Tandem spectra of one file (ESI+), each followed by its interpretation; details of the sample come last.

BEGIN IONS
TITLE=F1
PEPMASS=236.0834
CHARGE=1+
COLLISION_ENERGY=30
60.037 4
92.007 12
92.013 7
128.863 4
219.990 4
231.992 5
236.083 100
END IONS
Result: No confident match or formula. Observed at 1918 s.

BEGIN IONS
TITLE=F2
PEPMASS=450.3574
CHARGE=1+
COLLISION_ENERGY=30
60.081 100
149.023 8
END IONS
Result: Ion formula C27H48NO4+; adduct and structure open. Confidence 0.97. Observed at 1914 s.
Annotated peaks: 60.081 C3H10N+ | 149.023 C8H5O3+

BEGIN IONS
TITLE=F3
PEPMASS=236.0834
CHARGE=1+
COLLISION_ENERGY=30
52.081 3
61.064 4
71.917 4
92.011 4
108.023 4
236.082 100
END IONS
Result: Unassigned. Observed at 1906 s.

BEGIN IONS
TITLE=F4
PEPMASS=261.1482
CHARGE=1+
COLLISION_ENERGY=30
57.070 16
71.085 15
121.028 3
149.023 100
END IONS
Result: Ion formula C16H21O3+; adduct and structure open. Confidence 1.00. Observed at 1913 s.
Annotated peaks: 57.070 C4H9+ | 71.085 C5H11+ | 149.023 C8H5O3+

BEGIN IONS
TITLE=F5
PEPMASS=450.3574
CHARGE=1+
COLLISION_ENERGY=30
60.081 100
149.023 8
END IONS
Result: Ion formula C27H48NO4+; adduct and structure open. Confidence 0.97. Observed at 1920 s.
Annotated peaks: 60.081 C3H10N+ | 149.023 C8H5O3+

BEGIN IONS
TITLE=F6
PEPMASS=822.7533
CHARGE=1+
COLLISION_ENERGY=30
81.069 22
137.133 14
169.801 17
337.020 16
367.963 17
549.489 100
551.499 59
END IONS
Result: triacylglycerol; TG 48:1; C51H96O6; [M+NH4]+. Observed at 1917 s.
Annotated peaks: 81.069 C6H9+

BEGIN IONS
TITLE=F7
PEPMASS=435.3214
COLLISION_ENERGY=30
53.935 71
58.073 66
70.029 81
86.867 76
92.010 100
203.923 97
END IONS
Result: No confident match or formula. Observed at 1916 s.

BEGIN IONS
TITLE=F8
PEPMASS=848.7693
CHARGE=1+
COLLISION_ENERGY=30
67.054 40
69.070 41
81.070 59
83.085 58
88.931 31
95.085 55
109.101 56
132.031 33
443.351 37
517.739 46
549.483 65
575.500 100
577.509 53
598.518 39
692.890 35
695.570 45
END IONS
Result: Likely formula C53H98O6 ([M+NH4]+, ion C53H102NO6+). Confidence 1.00. Observed at 1913 s.
Annotated peaks: 67.054 C5H7+ | 69.070 C5H9+ | 81.070 C6H9+ | 83.085 C6H11+ | 95.085 C7H11+ | 109.101 C8H13+ | 443.351 C29H47O3+ | 575.500 C37H67O4+

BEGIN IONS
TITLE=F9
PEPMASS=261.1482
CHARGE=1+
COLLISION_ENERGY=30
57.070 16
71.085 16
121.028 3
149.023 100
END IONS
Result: Ion formula C16H21O3+; adduct and structure open. Confidence 1.00. Observed at 1919 s.
Annotated peaks: 57.070 C4H9+ | 71.085 C5H11+ | 149.023 C8H5O3+

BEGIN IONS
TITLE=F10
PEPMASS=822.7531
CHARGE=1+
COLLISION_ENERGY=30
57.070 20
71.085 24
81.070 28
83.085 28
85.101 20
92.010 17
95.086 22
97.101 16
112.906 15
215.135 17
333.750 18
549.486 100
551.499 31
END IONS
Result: Lipid: TG 48:1 (C51H96O6, [M+NH4]+). Observed at 1907 s.
Annotated peaks: 57.070 C4H9+ | 71.085 C5H11+ | 81.070 C6H9+ | 83.085 C6H11+ | 85.101 C6H13+ | 95.086 C7H11+ | 97.101 C7H13+ | 549.486 C35H65O4+

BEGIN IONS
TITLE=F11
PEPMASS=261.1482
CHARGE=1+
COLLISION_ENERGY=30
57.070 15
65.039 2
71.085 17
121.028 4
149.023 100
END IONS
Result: Ion formula C16H21O3+; adduct and structure open. Confidence 1.00. Observed at 1906 s.
Annotated peaks: 57.070 C4H9+ | 71.085 C5H11+ | 121.028 C7H5O2+ | 149.023 C8H5O3+

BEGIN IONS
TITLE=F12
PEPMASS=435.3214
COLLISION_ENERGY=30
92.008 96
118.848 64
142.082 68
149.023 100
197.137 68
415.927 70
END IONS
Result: Not annotated. Observed at 1903 s.

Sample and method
Organism: Mus musculus
MS platform: Thermo Q Exactive Orbitrap
This injection: material: differentiated adipocytes (cultured cells); dose: 100 uM; genotype: wild type; treatment: even-chain fatty acid mix (FA 16:0, FA 16:1(9Z)); strain: 3T3-L1; time: 96 h
Project: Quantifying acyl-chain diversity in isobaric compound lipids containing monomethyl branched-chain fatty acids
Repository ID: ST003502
